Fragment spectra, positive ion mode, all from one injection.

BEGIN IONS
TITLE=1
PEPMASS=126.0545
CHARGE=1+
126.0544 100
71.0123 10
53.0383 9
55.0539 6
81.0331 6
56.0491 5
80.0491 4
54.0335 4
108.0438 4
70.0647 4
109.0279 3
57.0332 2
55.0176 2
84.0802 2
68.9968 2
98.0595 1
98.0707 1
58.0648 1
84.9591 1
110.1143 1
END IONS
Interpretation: Ion formula C6H8NO2+; adduct and structure open. RT = 275 s Collision energy 35.
Peak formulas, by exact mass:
- 53.0383 C4H5+ loss of C2H3NO2
- 54.0335 C3H4N+ loss of C3H4O2
- 55.0176 C3H3O+ loss of C3H5NO
- 55.0539 C4H7+ loss of C2HNO2
- 56.0491 C3H6N+ loss of C3H2O2
- 57.0332 C3H5O+ loss of C3H3NO
- 68.9968 C3HO2+ loss of C3H7N
- 70.0647 C4H8N+ loss of C2O2
- 71.0123 C3H3O2+ loss of C3H5N
- 80.0491 C5H6N+ loss of CH2O2
- 81.0331 C5H5O+ loss of CH3NO
- 98.0595 C5H8NO+ loss of CO
- 108.0438 C6H6NO+ loss of H2O
- 109.0279 C6H5O2+ loss of NH3
- 126.0544 precursor

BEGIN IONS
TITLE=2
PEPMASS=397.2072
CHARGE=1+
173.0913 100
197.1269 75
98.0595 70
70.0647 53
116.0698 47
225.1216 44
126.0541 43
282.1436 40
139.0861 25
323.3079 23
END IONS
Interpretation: Likely formula C18H28N4O6 ([M+H]+, ion C18H29N4O6+). Class: Polypeptides. RT = 283 s Collision energy 35.
Peak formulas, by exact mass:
- 70.0647 C4H8N+
- 98.0595 C5H8NO+
- 116.0698 C5H10NO2+
- 126.0541 C6H8NO2+
- 139.0861 C7H11N2O+
- 173.0913 C7H13N2O3+
- 197.1269 C10H17N2O2+
- 225.1216 C11H17N2O3+
- 282.1436 C13H20N3O4+
Structure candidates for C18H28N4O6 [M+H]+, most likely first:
- CC(C)C(NC(=O)C1CCCN1C=O)C(=O)NCC(=O)N1CCCC1C(=O)O (in silico), p=0.20
- other, p=0.80

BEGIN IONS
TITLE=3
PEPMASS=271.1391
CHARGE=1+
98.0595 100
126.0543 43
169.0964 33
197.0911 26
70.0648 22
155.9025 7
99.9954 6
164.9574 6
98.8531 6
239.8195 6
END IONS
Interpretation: Likely formula C11H18N4O4 ([M+H]+, ion C11H19N4O4+). Class: Carboxylic acids and derivatives. RT = 276 s Collision energy 35.
Peak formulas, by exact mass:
- 70.0648 C4H8N+
- 98.0595 C5H8NO+
- 126.0543 C6H8NO2+
- 169.0964 C8H13N2O2+
- 197.0911 C9H13N2O3+ loss of C2H6N2O
Structure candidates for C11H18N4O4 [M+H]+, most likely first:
- CC(NC(=O)C1CCCN1C=O)C(=O)NCC(N)=O (in silico), p=0.15
- other, p=0.85

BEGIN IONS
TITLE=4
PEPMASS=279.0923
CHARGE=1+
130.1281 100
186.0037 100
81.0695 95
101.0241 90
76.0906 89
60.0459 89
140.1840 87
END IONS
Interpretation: Unknown. RT = 278 s Collision energy 35.

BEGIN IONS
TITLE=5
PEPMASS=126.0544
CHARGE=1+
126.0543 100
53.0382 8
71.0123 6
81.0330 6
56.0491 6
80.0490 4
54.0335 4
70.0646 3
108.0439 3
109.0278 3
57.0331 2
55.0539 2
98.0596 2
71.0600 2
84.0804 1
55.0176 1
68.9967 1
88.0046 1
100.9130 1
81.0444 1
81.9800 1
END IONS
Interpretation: Ion formula C6H8NO2+; adduct and structure open. RT = 278 s Collision energy 35.
Peak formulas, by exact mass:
- 53.0382 C4H5+ loss of C2H3NO2
- 54.0335 C3H4N+ loss of C3H4O2
- 55.0176 C3H3O+ loss of C3H5NO
- 55.0539 C4H7+ loss of C2HNO2
- 56.0491 C3H6N+ loss of C3H2O2
- 57.0331 C3H5O+ loss of C3H3NO
- 68.9967 C3HO2+ loss of C3H7N
- 70.0646 C4H8N+ loss of C2O2
- 71.0123 C3H3O2+ loss of C3H5N
- 80.0490 C5H6N+ loss of CH2O2
- 81.0330 C5H5O+ loss of CH3NO
- 98.0596 C5H8NO+ loss of CO
- 108.0439 C6H6NO+ loss of H2O
- 109.0278 C6H5O2+ loss of NH3
- 126.0543 precursor

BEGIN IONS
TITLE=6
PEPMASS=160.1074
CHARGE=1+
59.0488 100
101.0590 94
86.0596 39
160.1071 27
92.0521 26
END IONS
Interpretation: Likely formula C6H13N3O2 ([M+H]+, ion C6H14N3O2+). Class: Carboxylic acids and derivatives. RT = 279 s Collision energy 35.
Peak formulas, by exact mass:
- 59.0488 C3H7O+
- 86.0596 C4H8NO+ loss of C2H6N2O
- 101.0590 C5H9O2+ loss of CH5N3
- 160.1071 precursor
Structure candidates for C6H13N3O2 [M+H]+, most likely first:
- Guanidinobutyric acid methyl ester, COC(=O)CCCNC(=N)N, p=0.49
- other, p=0.51

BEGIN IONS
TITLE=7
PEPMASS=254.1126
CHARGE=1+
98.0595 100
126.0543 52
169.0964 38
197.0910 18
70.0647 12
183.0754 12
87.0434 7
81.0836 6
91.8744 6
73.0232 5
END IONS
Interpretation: Ion formula C11H16N3O4+; adduct and structure open. Class: Carboxylic acids and derivatives. RT = 274 s Collision energy 35.
Peak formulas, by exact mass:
- 70.0647 C4H8N+
- 87.0434 C4H7O2+
- 98.0595 C5H8NO+
- 126.0543 C6H8NO2+
- 169.0964 C8H13N2O2+ loss of C3H3NO2
- 183.0754 C8H11N2O3+ loss of C3H5NO
- 197.0910 C9H13N2O3+ loss of C2H3NO

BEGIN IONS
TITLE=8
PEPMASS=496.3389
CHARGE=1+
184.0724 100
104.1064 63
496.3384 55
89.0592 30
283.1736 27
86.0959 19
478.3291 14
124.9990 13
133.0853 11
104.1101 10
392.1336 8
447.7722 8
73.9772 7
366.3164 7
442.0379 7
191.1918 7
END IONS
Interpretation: lysophosphatidylcholine; LPC 16:0; C24H50NO7P; [M+H]+. RT = 275 s Collision energy 35.
Peak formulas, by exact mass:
- 86.0959 C5H12N+
- 104.1064 C5H14NO+
- 124.9990 C2H6O4P+
- 184.0724 C5H15NO4P+
- 496.3384 precursor

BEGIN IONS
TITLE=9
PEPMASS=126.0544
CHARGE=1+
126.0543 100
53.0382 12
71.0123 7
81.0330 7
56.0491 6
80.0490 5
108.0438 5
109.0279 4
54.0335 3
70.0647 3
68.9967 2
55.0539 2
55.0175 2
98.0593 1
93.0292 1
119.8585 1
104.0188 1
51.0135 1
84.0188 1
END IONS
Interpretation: Ion formula C6H8NO2+; adduct and structure open. RT = 282 s Collision energy 35.
Peak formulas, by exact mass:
- 53.0382 C4H5+ loss of C2H3NO2
- 54.0335 C3H4N+ loss of C3H4O2
- 55.0175 C3H3O+ loss of C3H5NO
- 55.0539 C4H7+ loss of C2HNO2
- 56.0491 C3H6N+ loss of C3H2O2
- 68.9967 C3HO2+ loss of C3H7N
- 70.0647 C4H8N+ loss of C2O2
- 71.0123 C3H3O2+ loss of C3H5N
- 80.0490 C5H6N+ loss of CH2O2
- 81.0330 C5H5O+ loss of CH3NO
- 98.0593 C5H8NO+ loss of CO
- 108.0438 C6H6NO+ loss of H2O
- 109.0279 C6H5O2+ loss of NH3
- 126.0543 precursor

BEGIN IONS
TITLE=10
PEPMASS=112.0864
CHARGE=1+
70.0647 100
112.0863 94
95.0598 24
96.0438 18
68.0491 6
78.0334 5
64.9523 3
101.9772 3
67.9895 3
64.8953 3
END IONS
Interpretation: Likely formula C5H9N3 ([M+H]+, ion C5H10N3+). RT = 281 s Collision energy 35.
Peak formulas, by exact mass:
- 68.0491 C4H6N+ loss of CH4N2
- 70.0647 C4H8N+ loss of CH2N2
- 95.0598 C5H7N2+ loss of NH3
- 112.0863 precursor
Structure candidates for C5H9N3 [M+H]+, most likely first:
- 2,5-dihydropyrrole-1-carboximidamide, N=C(N)N1CC=CC1, p=0.23
- 5-imino-3,4-dihydro-2H-pyridin-6-amine, N=C1CCCN=C1N, p=0.13
- 6-methyl-4,5-dihydropyrimidin-2-amine, CC1=NC(N)=NCC1, p=0.07
- other, p=0.57

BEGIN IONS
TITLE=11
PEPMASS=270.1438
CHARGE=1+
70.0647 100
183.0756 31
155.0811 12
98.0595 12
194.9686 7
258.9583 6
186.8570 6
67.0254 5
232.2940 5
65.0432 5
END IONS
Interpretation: Likely formula C12H19N3O4 ([M+H]+, ion C12H20N3O4+). Class: Carboxylic acids and derivatives. RT = 282 s Collision energy 35.
Peak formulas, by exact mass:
- 70.0647 C4H8N+
- 98.0595 C5H8NO+
- 155.0811 C7H11N2O2+
- 183.0756 C8H11N2O3+ loss of C4H9NO

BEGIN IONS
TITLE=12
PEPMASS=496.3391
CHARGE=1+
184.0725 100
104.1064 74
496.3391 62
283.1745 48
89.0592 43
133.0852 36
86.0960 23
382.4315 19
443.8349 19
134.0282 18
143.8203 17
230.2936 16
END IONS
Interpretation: Ion formula C24H51NO7P+; adduct and structure open. Class: Glycerophospholipids. RT = 281 s Collision energy 35.
Peak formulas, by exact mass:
- 86.0960 C5H12N+
- 104.1064 C5H14NO+
- 184.0725 C5H15NO4P+
- 496.3391 precursor

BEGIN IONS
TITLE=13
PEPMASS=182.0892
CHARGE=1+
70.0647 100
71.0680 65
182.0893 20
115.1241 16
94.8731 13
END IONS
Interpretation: Likely formula C6H13N3O2 ([M+Na]+, ion C6H13N3NaO2+). This ion alone may not settle the call. RT = 276 s Collision energy 35.
Peak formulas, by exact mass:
- 70.0647 C4H8N+
- 182.0893 precursor

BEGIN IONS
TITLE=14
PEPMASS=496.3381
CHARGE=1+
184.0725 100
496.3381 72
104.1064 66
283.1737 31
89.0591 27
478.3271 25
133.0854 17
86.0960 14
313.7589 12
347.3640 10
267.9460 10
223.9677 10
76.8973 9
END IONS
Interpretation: Ion formula C24H51NO7P+; adduct and structure open. Class: Glycerophospholipids. RT = 278 s Collision energy 35.
Peak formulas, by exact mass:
- 86.0960 C5H12N+
- 104.1064 C5H14NO+
- 184.0725 C5H15NO4P+
- 478.3271 C24H49NO6P+ loss of H2O
- 496.3381 precursor

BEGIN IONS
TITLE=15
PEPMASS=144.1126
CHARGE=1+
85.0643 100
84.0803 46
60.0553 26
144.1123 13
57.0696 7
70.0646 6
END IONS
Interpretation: Likely formula C6H13N3O ([M+H]+, ion C6H14N3O+). RT = 279 s Collision energy 35.
Peak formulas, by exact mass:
- 57.0696 C4H9+ loss of C2H5N3O
- 70.0646 C4H8N+ loss of C2H6N2O
- 84.0803 C5H10N+ loss of CH4N2O
- 85.0643 C5H9O+ loss of CH5N3
- 144.1123 precursor
Structure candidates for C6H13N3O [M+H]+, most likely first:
- 2-(4-oxopentyl)guanidine, CC(=O)CCCN=C(N)N, p=0.28
- other, p=0.72

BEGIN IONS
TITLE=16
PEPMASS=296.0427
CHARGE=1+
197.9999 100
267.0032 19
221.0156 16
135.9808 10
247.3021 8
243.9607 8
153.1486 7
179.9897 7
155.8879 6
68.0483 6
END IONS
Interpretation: Unknown. RT = 275 s Collision energy 35.

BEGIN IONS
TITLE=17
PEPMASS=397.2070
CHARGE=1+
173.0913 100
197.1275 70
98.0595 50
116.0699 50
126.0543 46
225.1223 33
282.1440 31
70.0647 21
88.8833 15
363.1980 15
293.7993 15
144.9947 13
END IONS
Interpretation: Likely formula C18H28N4O6 ([M+H]+, ion C18H29N4O6+). Class: Polypeptides. RT = 279 s Collision energy 35.
Peak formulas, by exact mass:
- 70.0647 C4H8N+
- 98.0595 C5H8NO+
- 116.0699 C5H10NO2+
- 126.0543 C6H8NO2+
- 173.0913 C7H13N2O3+
- 197.1275 C10H17N2O2+
- 225.1223 C11H17N2O3+
- 282.1440 C13H20N3O4+
Structure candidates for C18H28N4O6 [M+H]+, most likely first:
- CC(C)C(NC(=O)C1CCCN1C=O)C(=O)NCC(=O)N1CCCC1C(=O)O (in silico), p=0.20
- other, p=0.80

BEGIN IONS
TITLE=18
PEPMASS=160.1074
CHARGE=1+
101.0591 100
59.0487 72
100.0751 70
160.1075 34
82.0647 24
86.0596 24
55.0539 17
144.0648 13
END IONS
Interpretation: Likely formula C6H13N3O2 ([M+H]+, ion C6H14N3O2+). RT = 274 s Collision energy 35.
Peak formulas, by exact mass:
- 55.0539 C4H7+
- 59.0487 C3H7O+
- 82.0647 C5H8N+ loss of CH6N2O2
- 86.0596 C4H8NO+ loss of C2H6N2O
- 100.0751 C5H10NO+ loss of CH4N2O
- 101.0591 C5H9O2+ loss of CH5N3
- 160.1075 precursor
Structure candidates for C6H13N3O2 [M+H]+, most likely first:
- delta-guanidinovaleric acid, N=C(N)NCCCCC(=O)O, p=0.34
- other, p=0.66

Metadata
Sample origin: Homo sapiens
Acquired on: Obitrap ID-X Tribrid
Study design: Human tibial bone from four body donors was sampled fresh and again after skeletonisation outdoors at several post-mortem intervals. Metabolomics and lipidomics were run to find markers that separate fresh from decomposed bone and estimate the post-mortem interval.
Run details: time: 2-10 days (fresh, pre-placement); material: tibial bone; clinical group: deceased body donor; decomposition stage: Fresh; method: HILIC, positive ESI, metabolomics
Study: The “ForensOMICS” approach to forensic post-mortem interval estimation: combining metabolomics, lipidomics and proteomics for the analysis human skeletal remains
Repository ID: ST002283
